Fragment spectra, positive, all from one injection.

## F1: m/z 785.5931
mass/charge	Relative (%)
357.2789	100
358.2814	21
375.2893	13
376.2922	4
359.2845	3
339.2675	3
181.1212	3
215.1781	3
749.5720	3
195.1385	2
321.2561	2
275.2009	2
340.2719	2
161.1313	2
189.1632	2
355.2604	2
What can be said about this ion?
Fragment formulas: 375.2893 C24H39O3+, 357.2789 C24H37O2+. Composition C48H81O8+; not identified further. Likely class: Steroids and steroid derivatives. Confidence 1.00. tR 5.3 min.
Ranked candidates for C24H40O4 [2M+H]+: ChenoDeoxyCholic acid, CC(CCC(=O)O)C1CCC2C3C(O)CC4CC(O)CCC4(C)C3CCC12C: 0.30 | Hyodeoxycholic acid, CC(CCC(=O)O)C1CCC2C3CC(O)C4CC(O)CCC4(C)C3CCC12C: 0.06 | none of these: 0.64

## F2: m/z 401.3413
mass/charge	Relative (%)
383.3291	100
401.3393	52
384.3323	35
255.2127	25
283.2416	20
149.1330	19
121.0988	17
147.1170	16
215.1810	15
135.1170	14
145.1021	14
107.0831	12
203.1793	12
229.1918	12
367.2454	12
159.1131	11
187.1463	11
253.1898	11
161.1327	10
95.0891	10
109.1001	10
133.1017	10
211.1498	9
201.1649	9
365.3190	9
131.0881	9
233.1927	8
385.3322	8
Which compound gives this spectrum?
Composition C27H45O2+; not identified further. Likely class: Steroids and steroid derivatives. Confidence 1.00. tR 5.8 min.
Ranked candidates for C27H44O2 [M+H]+: alfacalcidol, C=C1C(=CC=C2CCCC3(C)C2CCC3C(C)CCCC(C)C)CC(O)CC1O: 0.35 | cholesta-5,7-dien-3beta,24S-diol, CC(C)C(O)CCC(C)C1CCC2C3=CC=C4CC(O)CCC4(C)C3CCC21C: 0.10 | 25-epoxycholesterol, CC(CCC1OC1(C)C)C1CCC2C3CC=C4CC(O)CCC4(C)C3CCC12C: 0.07 | none of these: 0.48

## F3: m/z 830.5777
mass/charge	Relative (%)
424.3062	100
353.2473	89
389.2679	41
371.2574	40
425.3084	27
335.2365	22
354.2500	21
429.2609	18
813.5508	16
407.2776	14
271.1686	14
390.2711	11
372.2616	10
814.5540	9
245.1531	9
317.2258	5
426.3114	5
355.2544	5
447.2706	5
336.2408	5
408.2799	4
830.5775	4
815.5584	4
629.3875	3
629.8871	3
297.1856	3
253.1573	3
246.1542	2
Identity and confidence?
Composition C48H80NO10+; not identified further. This ion alone may not settle the call. Confidence 0.92. tR 4.9 min.

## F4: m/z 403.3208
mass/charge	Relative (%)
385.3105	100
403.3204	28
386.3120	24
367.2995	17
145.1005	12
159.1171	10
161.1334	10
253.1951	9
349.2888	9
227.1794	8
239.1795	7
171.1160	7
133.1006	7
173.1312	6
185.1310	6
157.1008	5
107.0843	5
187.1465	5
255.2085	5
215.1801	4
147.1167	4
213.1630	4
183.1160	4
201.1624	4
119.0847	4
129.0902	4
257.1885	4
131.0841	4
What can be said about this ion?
Fragment formulas: 385.3105 C26H41O2+, 367.2995 C26H39O+, 159.1171 C12H15+, 145.1005 C11H13+. Composition C26H43O3+; not identified further. Likely class: Steroids and steroid derivatives. Confidence 1.00. tR 5.1 min.

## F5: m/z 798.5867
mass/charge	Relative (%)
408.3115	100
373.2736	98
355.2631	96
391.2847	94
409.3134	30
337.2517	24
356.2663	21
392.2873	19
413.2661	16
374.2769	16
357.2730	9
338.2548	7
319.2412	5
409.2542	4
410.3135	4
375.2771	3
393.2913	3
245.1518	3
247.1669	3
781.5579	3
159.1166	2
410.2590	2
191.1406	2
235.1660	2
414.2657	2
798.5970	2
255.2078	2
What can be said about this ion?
Composition C48H80NO8+; not identified further. This ion alone may not settle the call. Confidence 0.96. tR 5.5 min.

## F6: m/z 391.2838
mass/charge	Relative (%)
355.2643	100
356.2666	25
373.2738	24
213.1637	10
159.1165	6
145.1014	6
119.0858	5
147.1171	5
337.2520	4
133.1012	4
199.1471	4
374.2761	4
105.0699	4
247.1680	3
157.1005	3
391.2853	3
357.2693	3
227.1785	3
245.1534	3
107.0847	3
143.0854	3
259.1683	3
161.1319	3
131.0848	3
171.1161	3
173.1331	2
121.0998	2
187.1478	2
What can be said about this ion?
Composition C24H39O4+; not identified further. Likely class: Steroids and steroid derivatives. Confidence 1.00. tR 5.2 min.

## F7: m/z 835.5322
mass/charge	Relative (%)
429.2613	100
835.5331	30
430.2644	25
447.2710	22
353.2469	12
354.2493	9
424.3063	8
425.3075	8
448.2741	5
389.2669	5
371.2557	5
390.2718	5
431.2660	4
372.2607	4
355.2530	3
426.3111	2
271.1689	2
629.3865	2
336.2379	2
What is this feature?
Composition C48H76NaO10+; not identified further. Likely class: Steroids and steroid derivatives. Confidence 0.97. tR 4.9 min.

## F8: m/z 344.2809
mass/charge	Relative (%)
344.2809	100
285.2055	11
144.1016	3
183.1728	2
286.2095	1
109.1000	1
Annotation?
Fragments: 285.2055 C16H29O4+, 144.1016 C7H14NO2+. Composition C19H38NO4+; not identified further. Likely class: Fatty Acyls. Confidence 0.99. tR 5.5 min.

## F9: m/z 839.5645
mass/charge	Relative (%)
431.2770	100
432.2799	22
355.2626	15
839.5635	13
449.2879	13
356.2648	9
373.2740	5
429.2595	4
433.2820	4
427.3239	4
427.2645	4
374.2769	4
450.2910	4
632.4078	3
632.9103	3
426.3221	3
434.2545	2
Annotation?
Fragments: 373.2740 C24H37O3+, 355.2626 C24H35O2+. Composition C48H80NaO10+; not identified further. Likely class: Steroids and steroid derivatives. Confidence 1.00. tR 4.7 min.

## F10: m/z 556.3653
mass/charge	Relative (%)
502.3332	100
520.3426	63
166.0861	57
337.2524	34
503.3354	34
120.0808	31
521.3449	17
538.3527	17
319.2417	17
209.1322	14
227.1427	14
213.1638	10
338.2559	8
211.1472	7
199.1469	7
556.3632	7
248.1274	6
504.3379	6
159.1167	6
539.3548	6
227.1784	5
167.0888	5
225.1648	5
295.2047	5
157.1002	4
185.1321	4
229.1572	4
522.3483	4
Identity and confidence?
Assigned ions: 520.3426 C33H46NO4+, 502.3332 C33H44NO3+, 166.0861 C9H12NO2+. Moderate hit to Phe-CA, CC(CCC(=O)NC(Cc1ccccc1)C(=O)O)C1CCC2C3C(O)CC4CC(O)CCC4(C)C3CC(O)C12C; C33H49NO6 as [M+H]+. The formula is firmer than the structure. tR 5.5 min.

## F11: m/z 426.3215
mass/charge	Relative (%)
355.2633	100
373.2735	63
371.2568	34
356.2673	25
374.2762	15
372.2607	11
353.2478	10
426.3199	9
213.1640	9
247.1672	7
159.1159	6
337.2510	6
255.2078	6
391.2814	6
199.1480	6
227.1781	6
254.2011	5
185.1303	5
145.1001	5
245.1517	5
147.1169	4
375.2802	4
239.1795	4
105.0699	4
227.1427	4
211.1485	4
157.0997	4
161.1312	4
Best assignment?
Main product ions: 391.2814 C24H39O4+, 373.2735 C24H37O3+, 355.2633 C24H35O2+, 337.2510 C24H33O+, 213.1640 C16H21+, 159.1159 C12H15+. [M+NH4]+ of C24H40O5: cholic acid, CC(CCC(=O)O)C1CCC2C3C(O)CC4CC(O)CCC4(C)C3CC(O)C12C, or an isomer much like it. Likely class: Steroids and steroid derivatives. Confidence 0.96. tR 5.2 min.
Ranked candidates for C24H40O5 [M+NH4]+: cholic acid, CC(CCC(=O)O)C1CCC2C3C(O)CC4CC(O)CCC4(C)C3CC(O)C12C: 0.44 | Muricholic acid, CC(CCC(=O)O)C1CCC2C3C(O)C(O)C4CC(O)CCC4(C)C3CCC12C: 0.10 | CC(CCC(=O)O)C1C(O)CC2C3C(O)CC4CCCCC4(C)C3CC(O)C21C: 0.07 | CC(CCC(=O)O)C1CC(O)C2C3CCC4CC(O)CCC4(C)C3C(O)CC12C: 0.05 | 1,3,12-Trihydroxycholan-24-oic acid, CC(CCC(=O)O)C1CCC2C3CCC4CC(O)CC(O)C4(C)C3CC(O)C12C: 0.04 | none of these: 0.30

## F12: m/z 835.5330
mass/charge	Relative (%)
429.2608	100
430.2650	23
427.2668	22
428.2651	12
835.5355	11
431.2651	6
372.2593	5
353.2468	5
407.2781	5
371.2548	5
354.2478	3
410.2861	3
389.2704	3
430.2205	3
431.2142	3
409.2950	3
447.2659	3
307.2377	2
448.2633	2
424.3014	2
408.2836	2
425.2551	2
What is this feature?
Fragments: 431.2651 C22H39O8+, 371.2548 C22H36NaO3+, 353.2468 C24H33O2+. Composition C48H76NaO10+; not identified further. Likely class: Steroids and steroid derivatives. Confidence 1.00. tR 4.6 min.

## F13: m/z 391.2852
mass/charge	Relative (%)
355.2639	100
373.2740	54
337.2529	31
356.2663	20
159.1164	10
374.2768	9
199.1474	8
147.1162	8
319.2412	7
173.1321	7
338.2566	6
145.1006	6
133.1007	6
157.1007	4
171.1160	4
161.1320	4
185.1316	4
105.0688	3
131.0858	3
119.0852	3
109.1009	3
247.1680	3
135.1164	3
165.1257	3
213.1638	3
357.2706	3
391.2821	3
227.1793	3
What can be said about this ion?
Peaks explained: 373.2740 C24H37O3+, 355.2639 C24H35O2+, 337.2529 C24H33O+, 199.1474 C15H19+, 159.1164 C12H15+, 147.1162 C11H15+. Composition C24H39O4+; not identified further. Likely class: Steroids and steroid derivatives. May be an in-source fragment. Confidence 1.00. tR 5.6 min.

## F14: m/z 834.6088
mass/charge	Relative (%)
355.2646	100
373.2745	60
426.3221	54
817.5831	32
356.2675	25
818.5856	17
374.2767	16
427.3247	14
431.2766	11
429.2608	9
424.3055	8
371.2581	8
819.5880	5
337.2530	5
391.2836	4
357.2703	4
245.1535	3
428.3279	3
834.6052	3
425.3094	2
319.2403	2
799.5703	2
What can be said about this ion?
Fragments: 817.5831 C48H81O10+, 426.3221 C24H44NO5+, 373.2745 C24H37O3+, 355.2646 C24H35O2+. Ion formula probably C48H84NO10+. Likely class: Steroids and steroid derivatives. Confidence 0.88. tR 5.2 min.

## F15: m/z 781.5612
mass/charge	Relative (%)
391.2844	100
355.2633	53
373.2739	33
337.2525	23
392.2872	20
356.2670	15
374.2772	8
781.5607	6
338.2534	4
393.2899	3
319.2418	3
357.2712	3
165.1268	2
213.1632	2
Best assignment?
Fragments: 391.2844 C24H39O4+, 373.2739 C24H37O3+, 355.2633 C24H35O2+. Composition C48H77O8+; not identified further. Likely class: Steroids and steroid derivatives. Confidence 1.00. tR 5.5 min.

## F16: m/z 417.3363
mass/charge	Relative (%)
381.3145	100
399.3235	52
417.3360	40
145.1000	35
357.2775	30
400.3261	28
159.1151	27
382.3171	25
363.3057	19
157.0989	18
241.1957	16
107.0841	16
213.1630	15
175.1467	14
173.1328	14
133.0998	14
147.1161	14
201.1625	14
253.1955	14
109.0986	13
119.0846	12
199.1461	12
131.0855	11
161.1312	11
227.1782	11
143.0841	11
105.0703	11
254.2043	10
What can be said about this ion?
Assigned ions: 399.3235 C27H43O2+, 381.3145 C27H41O+, 145.1000 C11H13+. Composition C27H45O3+; not identified further. Likely class: Steroids and steroid derivatives. Confidence 1.00. tR 5.3 min.

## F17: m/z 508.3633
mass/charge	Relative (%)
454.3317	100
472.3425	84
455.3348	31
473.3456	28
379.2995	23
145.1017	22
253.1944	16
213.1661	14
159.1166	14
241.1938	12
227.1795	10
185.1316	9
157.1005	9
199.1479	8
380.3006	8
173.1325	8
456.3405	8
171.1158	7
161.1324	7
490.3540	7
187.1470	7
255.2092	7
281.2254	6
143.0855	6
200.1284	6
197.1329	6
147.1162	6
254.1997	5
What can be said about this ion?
Fragment formulas: 472.3425 C29H46NO4+, 454.3317 C29H44NO3+, 379.2995 C27H39O+, 145.1017 C11H13+. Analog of trihydroxycholestanoic acid (CC(CCCC(C)C1CCC2C3C(O)CC4CC(O)CCC4(C)C3CC(O)C12C)C(=O)O); mass difference +57.0215, +C2H3NO. Formula C29H49NO6, [M+H]+. The link is tentative. tR 5.5 min.

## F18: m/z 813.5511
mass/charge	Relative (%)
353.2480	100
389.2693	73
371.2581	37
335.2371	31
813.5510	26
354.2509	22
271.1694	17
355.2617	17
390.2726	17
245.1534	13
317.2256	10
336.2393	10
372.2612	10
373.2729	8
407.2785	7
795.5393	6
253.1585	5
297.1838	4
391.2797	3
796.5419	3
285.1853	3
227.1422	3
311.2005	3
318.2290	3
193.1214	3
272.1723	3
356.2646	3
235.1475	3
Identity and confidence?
Fragment formulas: 389.2693 C24H37O4+, 371.2581 C24H35O3+, 353.2480 C24H33O2+, 335.2371 C24H31O+. Composition C48H77O10+; not identified further. Likely class: Steroids and steroid derivatives. Confidence 1.00. tR 4.9 min.

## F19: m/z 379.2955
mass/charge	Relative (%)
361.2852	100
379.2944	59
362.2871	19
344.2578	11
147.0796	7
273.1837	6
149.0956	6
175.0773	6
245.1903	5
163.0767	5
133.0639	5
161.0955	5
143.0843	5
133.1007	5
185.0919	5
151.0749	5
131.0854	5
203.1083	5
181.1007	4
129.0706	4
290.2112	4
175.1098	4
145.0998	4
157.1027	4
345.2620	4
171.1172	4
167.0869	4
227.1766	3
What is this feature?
Main product ions: 361.2852 C22H37N2O2+, 344.2578 C22H34NO2+, 149.0956 C10H13O+, 147.0796 C10H11O+. Likely formula C22H38N2O3 ([M+H]+, ion C22H39N2O3+). Confidence 0.78. tR 4.9 min.

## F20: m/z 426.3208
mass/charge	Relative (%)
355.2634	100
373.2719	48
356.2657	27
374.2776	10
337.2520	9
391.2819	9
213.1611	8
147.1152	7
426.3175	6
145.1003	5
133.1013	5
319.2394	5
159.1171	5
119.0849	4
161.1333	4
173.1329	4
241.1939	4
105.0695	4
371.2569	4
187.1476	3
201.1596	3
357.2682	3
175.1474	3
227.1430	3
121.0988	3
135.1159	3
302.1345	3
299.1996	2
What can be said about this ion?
Peaks explained: 391.2819 C24H39O4+, 373.2719 C24H37O3+, 355.2634 C24H35O2+, 337.2520 C24H33O+, 145.1003 C11H13+, 133.1013 C10H13+. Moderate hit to cholic acid, CC(CCC(=O)O)C1CCC2C3C(O)CC4CC(O)CCC4(C)C3CC(O)C12C; C24H40O5 as [M+NH4]+. The formula is firmer than the structure. Class: Lipids and lipid-like molecules > Steroids and steroid derivatives. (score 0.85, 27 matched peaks). tR 4.7 min.

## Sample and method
Source: Homo sapiens
Mass spectrometer: maXis
Study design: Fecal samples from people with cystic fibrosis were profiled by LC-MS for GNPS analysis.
Material: feces
Clinical group: cystic fibrosis
Study: CF Fecal study
MassIVE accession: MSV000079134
